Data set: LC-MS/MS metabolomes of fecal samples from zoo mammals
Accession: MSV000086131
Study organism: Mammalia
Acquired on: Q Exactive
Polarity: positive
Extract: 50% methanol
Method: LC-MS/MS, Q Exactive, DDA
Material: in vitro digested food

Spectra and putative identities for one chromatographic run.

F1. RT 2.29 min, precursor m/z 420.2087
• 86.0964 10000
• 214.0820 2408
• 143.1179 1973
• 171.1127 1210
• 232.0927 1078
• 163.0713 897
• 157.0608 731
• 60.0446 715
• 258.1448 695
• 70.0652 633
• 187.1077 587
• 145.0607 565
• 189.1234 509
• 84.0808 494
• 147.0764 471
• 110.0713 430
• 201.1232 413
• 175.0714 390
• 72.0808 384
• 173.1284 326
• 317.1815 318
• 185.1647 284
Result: Likely formula C16H29N5O8 ([M+H]+, ion C16H30N5O8+). Likely class: Polypeptides.
Candidates for C16H29N5O8 [M+H]+, with the chance of each: CCC(C)C(NC(=O)CN)C(=O)NC(CO)C(=O)NC(CO)C(=O)NCC(=O)O (0.11); CC(C)CC(NC(=O)CNC(=O)C(CO)NC(=O)C(N)CO)C(=O)NCC(=O)O (in silico) (0.05); CC(C)CC(NC(=O)CN)C(=O)NC(CO)C(=O)NCC(=O)NC(CO)C(=O)O (0.03); something else (0.81)
Peak formulas, by exact mass: 60.0446 C2H6NO+; 70.0652 C4H8N+; 84.0808 C5H10N+; 86.0964 C5H12N+; 110.0713 C5H8N3+; 143.1179 C7H15N2O+; 145.0607 C5H9N2O3+; 147.0764 C5H11N2O3+; 157.0608 C6H9N2O3+; 163.0713 C5H11N2O4+; 171.1127 C8H15N2O2+; 187.1077 C8H15N2O3+; 189.1234 C8H17N2O3+; 201.1232 C9H17N2O3+; 214.0820 C8H12N3O4+; 232.0927 C8H14N3O5+; 258.1448 C11H20N3O4+

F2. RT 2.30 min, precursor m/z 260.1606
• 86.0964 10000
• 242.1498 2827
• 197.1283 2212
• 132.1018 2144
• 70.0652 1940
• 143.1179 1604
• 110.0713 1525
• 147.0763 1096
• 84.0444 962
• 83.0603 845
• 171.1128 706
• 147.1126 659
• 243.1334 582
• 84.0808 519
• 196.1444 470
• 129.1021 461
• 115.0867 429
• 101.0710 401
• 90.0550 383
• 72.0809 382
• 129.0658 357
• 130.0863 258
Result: Likely formula C11H21N3O4 ([M+H]+, ion C11H22N3O4+). Likely class: Carboxylic acids and derivatives.
Candidates for C11H21N3O4 [M+H]+, with the chance of each: Gln-Ile, CCC(C)C(NC(=O)C(N)CCC(N)=O)C(=O)O (0.13); Gln-Leu, CC(C)CC(NC(=O)C(N)CCC(N)=O)C(=O)O (0.04); something else (0.83)
Peak formulas, by exact mass: 70.0652 C4H8N+; 83.0603 C4H7N2+; 84.0444 C4H6NO+; 84.0808 C5H10N+; 86.0964 C5H12N+; 101.0710 C4H9N2O+; 110.0713 C5H8N3+; 115.0867 C5H11N2O+; 129.1021 C6H13N2O+; 132.1018 C6H14NO2+; 143.1179 C7H15N2O+; 147.0763 C5H11N2O3+; 147.1126 C6H15N2O2+; 171.1128 C8H15N2O2+ loss of C3H7NO2; 196.1444 C10H18N3O+ loss of CH2O2 + H2O; 197.1283 C10H17N2O2+ loss of CH5NO2; 242.1498 C11H20N3O3+ loss of H2O; 243.1334 C11H19N2O4+ loss of NH3

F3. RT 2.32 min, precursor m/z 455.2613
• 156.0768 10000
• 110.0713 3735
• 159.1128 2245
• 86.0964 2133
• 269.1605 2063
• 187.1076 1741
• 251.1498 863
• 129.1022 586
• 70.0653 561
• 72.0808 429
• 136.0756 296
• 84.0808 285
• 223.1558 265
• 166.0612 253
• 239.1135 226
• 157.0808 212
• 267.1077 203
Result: Likely formula C20H34N6O6 ([M+H]+, ion C20H35N6O6+).
Candidates for C20H34N6O6 [M+H]+, with the chance of each: CC(C)CC(NC(=O)C(NC(=O)C(N)CO)C(C)C)C(=O)NC(Cc1cnc[nH]1)C(=O)O (in silico) (0.07); CCC(C)C(NC(=O)C(NC(=O)C(N)CO)C(C)C)C(=O)NC(Cc1cnc[nH]1)C(=O)O (in silico) (0.06); something else (0.87)
Peak formulas, by exact mass: 70.0653 C4H8N+; 72.0808 C4H10N+; 86.0964 C5H12N+; 110.0713 C5H8N3+; 129.1022 C6H13N2O+; 156.0768 C6H10N3O2+; 159.1128 C7H15N2O2+; 187.1076 C8H15N2O3+; 269.1605 C12H21N4O3+

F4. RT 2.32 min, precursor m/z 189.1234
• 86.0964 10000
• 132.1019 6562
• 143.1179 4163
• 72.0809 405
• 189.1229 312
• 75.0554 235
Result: Likely formula C8H16N2O3 ([M+H]+, ion C8H17N2O3+). Likely class: Carboxylic acids and derivatives.
Candidates for C8H16N2O3 [M+H]+, with the chance of each: Gly-Ile, CCC(C)C(NC(=O)CN)C(=O)O (0.16); Gly-Leu, CC(C)CC(NC(=O)CN)C(=O)O (0.12); something else (0.72)
Peak formulas, by exact mass: 72.0809 C4H10N+; 86.0964 C5H12N+; 132.1019 C6H14NO2+ loss of C2H3NO; 143.1179 C7H15N2O+ loss of CH2O2; 189.1229 C8H17N2O3+ precursor

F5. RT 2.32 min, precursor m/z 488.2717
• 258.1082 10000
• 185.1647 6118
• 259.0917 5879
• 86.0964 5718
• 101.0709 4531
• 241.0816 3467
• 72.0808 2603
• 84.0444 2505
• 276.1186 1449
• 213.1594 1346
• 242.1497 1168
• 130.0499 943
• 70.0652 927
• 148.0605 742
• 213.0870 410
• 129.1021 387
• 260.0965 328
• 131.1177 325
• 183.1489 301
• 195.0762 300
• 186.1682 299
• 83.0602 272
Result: Likely formula C21H37N5O8 ([M+H]+, ion C21H38N5O8+). Likely class: Polypeptides.
Peak formulas, by exact mass: 70.0652 C4H8N+; 72.0808 C4H10N+; 84.0444 C4H6NO+; 86.0964 C5H12N+; 101.0709 C4H9N2O+; 130.0499 C5H8NO3+; 148.0605 C5H10NO4+; 185.1647 C10H21N2O+; 213.0870 C9H13N2O4+; 213.1594 C11H21N2O2+; 241.0816 C10H13N2O5+; 242.1497 C11H20N3O3+; 258.1082 C10H16N3O5+; 259.0917 C10H15N2O6+; 276.1186 C10H18N3O6+

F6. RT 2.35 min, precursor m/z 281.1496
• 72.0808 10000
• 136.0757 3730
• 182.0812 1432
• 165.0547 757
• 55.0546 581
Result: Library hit: Val-Tyr; C14H20N2O4; [M+H]+; CC(C)C(N)C(=O)NC(Cc1ccc(O)cc1)C(=O)O.
Peak formulas, by exact mass: 55.0546 C4H7+; 72.0808 C4H10N+ valine immonium; 136.0757 C8H10NO+ tyrosine immonium; 165.0547 C9H9O3+ from *C(Cc1ccc(O)cc1)C(=O)O; 182.0812 C9H12NO3+ from *NC(Cc1ccc(O)cc1)C(=O)O

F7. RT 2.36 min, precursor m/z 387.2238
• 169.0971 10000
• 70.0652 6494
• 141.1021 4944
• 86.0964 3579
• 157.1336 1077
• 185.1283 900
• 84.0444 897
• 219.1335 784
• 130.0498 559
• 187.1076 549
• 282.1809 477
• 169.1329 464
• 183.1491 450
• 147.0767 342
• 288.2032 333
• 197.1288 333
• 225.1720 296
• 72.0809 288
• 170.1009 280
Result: Likely formula C17H30N4O6 ([M+H]+, ion C17H31N4O6+). Likely class: Polypeptides.
Peak formulas, by exact mass: 70.0652 C4H8N+; 84.0444 C4H6NO+; 86.0964 C5H12N+; 130.0498 C5H8NO3+; 141.1021 C7H13N2O+; 157.1336 C8H17N2O+; 169.0971 C8H13N2O2+; 169.1329 C9H17N2O+; 183.1491 C10H19N2O+; 185.1283 C9H17N2O2+; 187.1076 C8H15N2O3+; 219.1335 C9H19N2O4+; 282.1809 C14H24N3O3+

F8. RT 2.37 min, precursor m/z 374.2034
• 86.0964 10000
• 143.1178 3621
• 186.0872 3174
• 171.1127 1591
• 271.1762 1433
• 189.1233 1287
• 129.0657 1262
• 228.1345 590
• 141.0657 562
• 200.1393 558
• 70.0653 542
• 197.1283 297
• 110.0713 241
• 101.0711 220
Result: Likely formula C15H27N5O6 ([M+H]+, ion C15H28N5O6+). Likely class: Polypeptides.
Peak formulas, by exact mass: 70.0653 C4H8N+; 86.0964 C5H12N+; 129.0657 C5H9N2O2+; 141.0657 C6H9N2O2+; 143.1178 C7H15N2O+; 171.1127 C8H15N2O2+; 186.0872 C7H12N3O3+; 189.1233 C8H17N2O3+; 200.1393 C9H18N3O2+; 228.1345 C10H18N3O3+; 271.1762 C12H23N4O3+

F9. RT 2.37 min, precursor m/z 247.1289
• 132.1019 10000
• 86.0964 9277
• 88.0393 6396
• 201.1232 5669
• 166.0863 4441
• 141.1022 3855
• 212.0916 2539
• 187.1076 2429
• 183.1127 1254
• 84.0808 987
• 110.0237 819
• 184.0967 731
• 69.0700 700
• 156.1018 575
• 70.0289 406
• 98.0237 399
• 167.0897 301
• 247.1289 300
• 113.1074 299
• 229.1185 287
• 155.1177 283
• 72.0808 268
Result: [M+H]+, C10H18N2O5, CC(C)CC(NC(=O)C(N)CC(=O)O)C(=O)O, aspartylleucine [level 2] No standard was run, so an isomer is possible. Belongs to Carboxylic acids and derivatives.
Peak formulas, by exact mass: 69.0700 C5H9+; 70.0289 C3H4NO+; 72.0808 C4H10N+; 84.0808 C5H10N+; 86.0964 C5H12N+; 88.0393 C3H6NO2+; 98.0237 C4H4NO2+; 110.0237 C5H4NO2+; 113.1074 C6H13N2+; 132.1019 C6H14NO2+; 141.1022 C7H13N2O+; 155.1177 C8H15N2O+ loss of C2H4O4; 156.1018 C8H14NO2+ loss of C2H5NO3; 166.0863 C9H12NO2+ loss of CH7NO3; 183.1127 C9H15N2O2+ loss of CH2O2 + H2O; 184.0967 C9H14NO3+ loss of CH5NO2; 187.1076 C8H15N2O3+ loss of C2H4O2; 201.1232 C9H17N2O3+ loss of CH2O2; 212.0916 C10H14NO4+ loss of H2O + NH3; 229.1185 C10H17N2O4+ loss of H2O; 247.1289 C10H19N2O5+ precursor

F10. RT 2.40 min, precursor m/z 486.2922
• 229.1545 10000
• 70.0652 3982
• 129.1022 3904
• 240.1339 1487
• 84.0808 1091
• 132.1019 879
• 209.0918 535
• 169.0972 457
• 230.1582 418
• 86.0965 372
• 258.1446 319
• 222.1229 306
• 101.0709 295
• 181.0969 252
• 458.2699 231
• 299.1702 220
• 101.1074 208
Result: Composition C22H40N5O7+; not identified further.
Peak formulas, by exact mass: 70.0652 C4H8N+; 84.0808 C5H10N+; 129.1022 C6H13N2O+; 132.1019 C6H14NO2+; 169.0972 C8H13N2O2+; 209.0918 C10H13N2O3+; 229.1545 C11H21N2O3+; 240.1339 C11H18N3O3+

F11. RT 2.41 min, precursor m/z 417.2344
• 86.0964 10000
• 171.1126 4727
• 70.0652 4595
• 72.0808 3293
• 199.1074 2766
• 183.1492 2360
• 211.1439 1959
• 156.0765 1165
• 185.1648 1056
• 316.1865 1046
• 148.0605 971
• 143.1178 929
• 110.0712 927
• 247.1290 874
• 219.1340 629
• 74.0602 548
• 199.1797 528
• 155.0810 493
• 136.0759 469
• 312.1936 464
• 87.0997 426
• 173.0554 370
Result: Likely formula C18H32N4O7 ([M+H]+, ion C18H33N4O7+).
Peak formulas, by exact mass: 70.0652 C4H8N+; 72.0808 C4H10N+; 74.0602 C3H8NO+; 86.0964 C5H12N+; 110.0712 C5H8N3+; 136.0759 C8H10NO+; 143.1178 C7H15N2O+; 148.0605 C5H10NO4+; 155.0810 C7H11N2O2+; 156.0765 C6H10N3O2+; 171.1126 C8H15N2O2+; 183.1492 C10H19N2O+; 185.1648 C10H21N2O+; 199.1074 C9H15N2O3+; 199.1797 C11H23N2O+; 211.1439 C11H19N2O2+; 219.1340 C9H19N2O4+; 247.1290 C10H19N2O5+; 316.1865 C14H26N3O5+

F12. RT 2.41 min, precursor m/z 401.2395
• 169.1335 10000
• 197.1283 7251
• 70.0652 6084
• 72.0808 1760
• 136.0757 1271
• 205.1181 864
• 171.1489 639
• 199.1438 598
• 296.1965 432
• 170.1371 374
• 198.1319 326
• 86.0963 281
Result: Likely formula C18H32N4O6 ([M+H]+, ion C18H33N4O6+).
Candidates for C18H32N4O6 [M+H]+, with the chance of each: CC(C)C(NC(=O)C1CCCN1)C(=O)NC(C(=O)NC(CO)C(=O)O)C(C)C (in silico) (0.09); CC(C)C(NC(=O)C(CO)NC(=O)C(NC(=O)C1CCCN1)C(C)C)C(=O)O (in silico) (0.03); something else (0.88)
Peak formulas, by exact mass: 70.0652 C4H8N+; 72.0808 C4H10N+; 136.0757 C8H10NO+; 169.1335 C9H17N2O+; 171.1489 C9H19N2O+; 197.1283 C10H17N2O2+; 199.1438 C10H19N2O2+; 205.1181 C8H17N2O4+; 296.1965 C15H26N3O3+

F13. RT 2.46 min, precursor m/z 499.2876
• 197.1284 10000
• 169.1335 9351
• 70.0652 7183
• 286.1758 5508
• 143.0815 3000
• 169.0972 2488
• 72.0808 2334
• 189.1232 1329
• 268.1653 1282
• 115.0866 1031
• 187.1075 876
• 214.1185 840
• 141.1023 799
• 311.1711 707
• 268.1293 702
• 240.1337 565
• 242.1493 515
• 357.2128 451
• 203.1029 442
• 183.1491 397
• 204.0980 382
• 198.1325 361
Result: Likely formula C22H38N6O7 ([M+H]+, ion C22H39N6O7+). Likely class: Polypeptides.
Peak formulas, by exact mass: 70.0652 C4H8N+; 72.0808 C4H10N+; 115.0866 C5H11N2O+; 141.1023 C7H13N2O+; 143.0815 C6H11N2O2+; 169.0972 C8H13N2O2+; 169.1335 C9H17N2O+; 187.1075 C8H15N2O3+; 189.1232 C8H17N2O3+; 197.1284 C10H17N2O2+; 214.1185 C9H16N3O3+; 240.1337 C11H18N3O3+; 242.1493 C11H20N3O3+; 268.1293 C12H18N3O4+; 268.1653 C13H22N3O3+; 286.1758 C13H24N3O4+; 311.1711 C14H23N4O4+; 357.2128 C16H29N4O5+

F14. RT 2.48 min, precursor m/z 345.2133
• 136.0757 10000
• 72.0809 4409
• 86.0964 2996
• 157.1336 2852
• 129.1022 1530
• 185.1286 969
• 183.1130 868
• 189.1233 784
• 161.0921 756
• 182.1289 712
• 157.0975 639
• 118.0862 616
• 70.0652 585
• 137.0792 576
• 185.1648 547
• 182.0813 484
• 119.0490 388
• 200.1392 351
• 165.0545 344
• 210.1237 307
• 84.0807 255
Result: Likely formula C15H28N4O5 ([M+H]+, ion C15H29N4O5+).
Peak formulas, by exact mass: 70.0652 C4H8N+; 72.0809 C4H10N+; 86.0964 C5H12N+; 118.0862 C5H12NO2+; 129.1022 C6H13N2O+; 136.0757 C8H10NO+; 157.0975 C7H13N2O2+; 157.1336 C8H17N2O+; 161.0921 C6H13N2O3+; 182.0813 C9H12NO3+; 182.1289 C9H16N3O+; 183.1130 C9H15N2O2+; 185.1286 C9H17N2O2+; 185.1648 C10H21N2O+; 189.1233 C8H17N2O3+

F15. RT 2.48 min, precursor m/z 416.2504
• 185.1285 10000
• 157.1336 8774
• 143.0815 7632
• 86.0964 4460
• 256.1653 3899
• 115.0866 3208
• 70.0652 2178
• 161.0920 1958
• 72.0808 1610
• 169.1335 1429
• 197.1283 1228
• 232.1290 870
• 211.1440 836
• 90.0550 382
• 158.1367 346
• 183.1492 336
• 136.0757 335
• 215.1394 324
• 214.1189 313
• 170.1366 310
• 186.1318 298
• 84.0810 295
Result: Likely formula C18H33N5O6 ([M+H]+, ion C18H34N5O6+).
Candidates for C18H33N5O6 [M+H]+, with the chance of each: CC(C)CC(N)C(=O)NC(C)C(=O)NC(C)C(=O)NC(C)C(=O)NC(C)C(=O)O (0.36); CC(C)CC(NC(=O)C(C)N)C(=O)NC(C)C(=O)NC(C)C(=O)NC(C)C(=O)O (in silico) (0.11); something else (0.53)
Peak formulas, by exact mass: 70.0652 C4H8N+; 72.0808 C4H10N+; 86.0964 C5H12N+; 115.0866 C5H11N2O+; 143.0815 C6H11N2O2+; 157.1336 C8H17N2O+; 161.0920 C6H13N2O3+; 169.1335 C9H17N2O+; 185.1285 C9H17N2O2+; 197.1283 C10H17N2O2+; 211.1440 C11H19N2O2+; 232.1290 C9H18N3O4+; 256.1653 C12H22N3O3+

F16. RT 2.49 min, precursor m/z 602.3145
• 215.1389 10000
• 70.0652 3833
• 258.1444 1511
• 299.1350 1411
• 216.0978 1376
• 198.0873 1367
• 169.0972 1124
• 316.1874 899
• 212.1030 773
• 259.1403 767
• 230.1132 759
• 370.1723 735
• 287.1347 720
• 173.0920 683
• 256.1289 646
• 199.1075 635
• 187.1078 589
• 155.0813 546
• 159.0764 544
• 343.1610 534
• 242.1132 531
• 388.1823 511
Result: Likely formula C25H43N7O10 ([M+H]+, ion C25H44N7O10+).
Peak formulas, by exact mass: 70.0652 C4H8N+; 155.0813 C7H11N2O2+; 159.0764 C6H11N2O3+; 169.0972 C8H13N2O2+; 173.0920 C7H13N2O3+; 187.1078 C8H15N2O3+; 198.0873 C8H12N3O3+; 199.1075 C9H15N2O3+; 212.1030 C9H14N3O3+; 215.1389 C10H19N2O3+; 216.0978 C8H14N3O4+; 230.1132 C9H16N3O4+; 242.1132 C10H16N3O4+; 256.1289 C11H18N3O4+; 258.1444 C11H20N3O4+; 259.1403 C10H19N4O4+; 287.1347 C11H19N4O5+; 299.1350 C12H19N4O5+; 343.1610 C14H23N4O6+; 370.1723 C15H24N5O6+; 388.1823 C15H26N5O7+

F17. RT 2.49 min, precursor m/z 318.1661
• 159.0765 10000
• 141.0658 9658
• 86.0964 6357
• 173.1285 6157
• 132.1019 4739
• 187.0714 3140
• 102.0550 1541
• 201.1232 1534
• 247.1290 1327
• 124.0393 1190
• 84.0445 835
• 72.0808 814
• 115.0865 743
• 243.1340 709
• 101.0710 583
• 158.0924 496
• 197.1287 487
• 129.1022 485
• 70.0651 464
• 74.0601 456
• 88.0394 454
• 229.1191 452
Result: Likely formula C13H23N3O6 ([M+H]+, ion C13H24N3O6+).
Peak formulas, by exact mass: 70.0651 C4H8N+; 72.0808 C4H10N+; 74.0601 C3H8NO+; 84.0445 C4H6NO+; 86.0964 C5H12N+; 88.0394 C3H6NO2+; 101.0710 C4H9N2O+; 102.0550 C4H8NO2+; 115.0865 C5H11N2O+; 124.0393 C6H6NO2+; 129.1022 C6H13N2O+; 132.1019 C6H14NO2+; 141.0658 C6H9N2O2+; 158.0924 C6H12N3O2+; 159.0765 C6H11N2O3+; 173.1285 C8H17N2O2+; 187.0714 C7H11N2O4+; 197.1287 C10H17N2O2+; 201.1232 C9H17N2O3+; 229.1191 C10H17N2O4+ loss of C3H7NO2; 243.1340 C11H19N2O4+ loss of C2H5NO2; 247.1290 C10H19N2O5+ loss of C3H5NO

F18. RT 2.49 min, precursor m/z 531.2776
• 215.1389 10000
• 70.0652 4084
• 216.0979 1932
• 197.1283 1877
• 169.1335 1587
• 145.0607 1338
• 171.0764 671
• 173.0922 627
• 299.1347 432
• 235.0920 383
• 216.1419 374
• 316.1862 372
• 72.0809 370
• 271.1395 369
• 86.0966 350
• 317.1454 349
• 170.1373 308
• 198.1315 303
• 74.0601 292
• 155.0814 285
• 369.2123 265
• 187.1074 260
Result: Likely formula C22H38N6O9 ([M+H]+, ion C22H39N6O9+).
Peak formulas, by exact mass: 70.0652 C4H8N+; 145.0607 C5H9N2O3+; 169.1335 C9H17N2O+; 171.0764 C7H11N2O3+; 173.0922 C7H13N2O3+; 197.1283 C10H17N2O2+; 215.1389 C10H19N2O3+; 216.0979 C8H14N3O4+; 299.1347 C12H19N4O5+

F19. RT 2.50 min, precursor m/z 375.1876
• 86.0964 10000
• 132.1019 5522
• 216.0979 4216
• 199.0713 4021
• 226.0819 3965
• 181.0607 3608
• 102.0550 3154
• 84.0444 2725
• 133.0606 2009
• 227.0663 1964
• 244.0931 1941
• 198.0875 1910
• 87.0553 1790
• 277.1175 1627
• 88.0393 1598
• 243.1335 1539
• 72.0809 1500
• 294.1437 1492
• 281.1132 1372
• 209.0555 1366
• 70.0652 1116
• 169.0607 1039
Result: Likely formula C15H26N4O7 ([M+H]+, ion C15H27N4O7+).
Candidates for C15H26N4O7 [M+H]+, with the chance of each: Asn-Glu-Ile, CCC(C)C(NC(=O)C(CCC(=O)O)NC(=O)C(N)CC(N)=O)C(=O)O (0.09); Asn-Glu-Leu, CC(C)CC(NC(=O)C(CCC(=O)O)NC(=O)C(N)CC(N)=O)C(=O)O (0.06); something else (0.85)
Peak formulas, by exact mass: 70.0652 C4H8N+; 72.0809 C4H10N+; 84.0444 C4H6NO+; 86.0964 C5H12N+; 87.0553 C3H7N2O+; 88.0393 C3H6NO2+; 102.0550 C4H8NO2+; 132.1019 C6H14NO2+; 133.0606 C4H9N2O3+; 169.0607 C7H9N2O3+; 181.0607 C8H9N2O3+; 198.0875 C8H12N3O3+; 199.0713 C8H11N2O4+; 216.0979 C8H14N3O4+; 226.0819 C9H12N3O4+; 227.0663 C9H11N2O5+; 243.1335 C11H19N2O4+; 244.0931 C9H14N3O5+; 277.1175 C14H17N2O4+ loss of CH10N2O3; 281.1132 C13H17N2O5+ loss of C2H10N2O2

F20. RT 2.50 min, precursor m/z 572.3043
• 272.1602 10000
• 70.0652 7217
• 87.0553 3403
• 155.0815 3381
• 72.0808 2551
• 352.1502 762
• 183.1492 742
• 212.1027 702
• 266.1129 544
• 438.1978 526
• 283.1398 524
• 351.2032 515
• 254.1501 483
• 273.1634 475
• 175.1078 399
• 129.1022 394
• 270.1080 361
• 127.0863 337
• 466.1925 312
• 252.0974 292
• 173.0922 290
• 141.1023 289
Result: Composition C24H42N7O9+; not identified further. Another ion of the same compound would help confirm this.
Peak formulas, by exact mass: 70.0652 C4H8N+; 72.0808 C4H10N+; 87.0553 C3H7N2O+; 155.0815 C7H11N2O2+; 183.1492 C10H19N2O+; 212.1027 C9H14N3O3+; 254.1501 C12H20N3O3+; 266.1129 C12H16N3O4+; 272.1602 C12H22N3O4+; 283.1398 C12H19N4O4+; 351.2032 C17H27N4O4+; 352.1502 C16H22N3O6+; 438.1978 C19H28N5O7+
